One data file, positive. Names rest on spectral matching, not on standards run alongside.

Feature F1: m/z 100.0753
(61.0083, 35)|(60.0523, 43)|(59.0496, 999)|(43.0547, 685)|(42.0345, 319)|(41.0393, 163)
Composition C5H10NO+; not identified further. Estimated probability 0.95. tR 671 s.
Fragment ions: 41.0393: C3H5+; 42.0345: C2H4N+; 43.0547: C3H7+; 59.0496: C3H7O+

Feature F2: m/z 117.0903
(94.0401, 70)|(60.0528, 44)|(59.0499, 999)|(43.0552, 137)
Composition C6H13O2+; not identified further. Estimated probability 1.00. tR 838 s.
Fragment ions: 43.0552: C3H7+; 59.0499: C3H7O+

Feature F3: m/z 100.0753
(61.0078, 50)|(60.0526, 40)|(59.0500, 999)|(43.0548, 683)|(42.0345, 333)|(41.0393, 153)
Composition C5H10NO+; not identified further. Estimated probability 0.95. tR 15 s.
Fragment ions: 41.0393: C3H5+; 42.0345: C2H4N+; 43.0548: C3H7+; 59.0500: C3H7O+

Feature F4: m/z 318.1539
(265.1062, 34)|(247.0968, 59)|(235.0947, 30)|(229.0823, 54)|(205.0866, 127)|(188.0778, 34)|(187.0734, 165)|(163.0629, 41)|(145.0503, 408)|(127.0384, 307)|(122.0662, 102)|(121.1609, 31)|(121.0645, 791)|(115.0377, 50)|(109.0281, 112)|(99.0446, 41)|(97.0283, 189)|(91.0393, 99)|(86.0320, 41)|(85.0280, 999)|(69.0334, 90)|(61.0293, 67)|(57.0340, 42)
C14H20O7, seen as [M+NH4]+. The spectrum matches Salidroside, OCC1OC(OCCc2ccc(O)cc2)C(O)C(O)C1O (MSI level 2). The isomer 2-[4-(2-hydroxyethyl)phenoxy]-6-(hydroxymethyl)oxane-3,4,5-triol (OCCc1ccc(OC2OC(CO)C(O)C(O)C2O)cc1) fits about as well. tR 1187 s.
Fragment ions: 57.0340: C3H5O+; 61.0293: C2H5O2+; 69.0334: C4H5O+; 85.0280: C4H5O2+; 91.0393: C3H7O3+; 97.0283: C5H5O2+; 99.0446: C5H7O2+; 109.0281: C6H5O2+; 115.0377: C5H7O3+; 121.0645: C8H9O+; 127.0384: C6H7O3+; 187.0734: C12H11O2+; 205.0866: C12H13O3+; 235.0947: C13H15O4+; 247.0968: C14H15O4+

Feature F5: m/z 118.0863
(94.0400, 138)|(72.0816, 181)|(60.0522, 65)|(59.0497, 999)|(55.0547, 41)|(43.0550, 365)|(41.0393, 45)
Composition C5H12NO2+; not identified further. Likely class: Carboxylic acids and derivatives. Estimated probability 1.00. tR 264 s.
Fragment ions: 41.0393: C3H5+; 43.0550: C3H7+; 55.0547: C4H7+; 59.0497: C3H7O+; 72.0816: C4H10N+

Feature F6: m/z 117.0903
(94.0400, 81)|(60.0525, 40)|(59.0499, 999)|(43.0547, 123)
Composition C6H13O2+; not identified further. Estimated probability 1.00. tR 52 s.
Fragment ions: 43.0547: C3H7+; 59.0499: C3H7O+

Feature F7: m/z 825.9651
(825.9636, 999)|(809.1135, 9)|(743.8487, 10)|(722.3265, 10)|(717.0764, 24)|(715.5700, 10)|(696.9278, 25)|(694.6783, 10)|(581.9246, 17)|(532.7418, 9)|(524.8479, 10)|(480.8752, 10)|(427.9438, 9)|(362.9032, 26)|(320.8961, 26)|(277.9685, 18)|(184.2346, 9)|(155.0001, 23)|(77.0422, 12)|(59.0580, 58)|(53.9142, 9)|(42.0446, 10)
Unknown. tR 774 s.

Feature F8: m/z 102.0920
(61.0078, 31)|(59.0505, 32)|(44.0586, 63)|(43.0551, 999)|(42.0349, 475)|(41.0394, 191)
Composition C5H12NO+; not identified further. Another ion of the same compound would help confirm this. Estimated probability 0.95. tR 130 s.
Fragment ions: 41.0394: C3H5+; 43.0551: C3H7+

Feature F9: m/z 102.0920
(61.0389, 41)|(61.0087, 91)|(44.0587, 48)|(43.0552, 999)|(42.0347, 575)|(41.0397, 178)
Composition C5H12NO+; not identified further. Another ion of the same compound would help confirm this. Estimated probability 0.96. tR 1110 s.
Fragment ions: 42.0347: C2H4N+; 43.0552: C3H7+

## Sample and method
Species: Fraxinus excelsior
Acquired on: 6520 Q-TOF LC/MS (Agilent)
Sample metadata: health: high susceptibility to ash dieback; extract: 80% methanol; material: leaf; genotype: tree genotype F
Title: MetaboLights MTBLS372 - GNPS Metabolomic profiling of Fraxinus excelsior genotypes tolerant or susceptible to ash dieback disease reveals changes in iridoid glycosides
Repository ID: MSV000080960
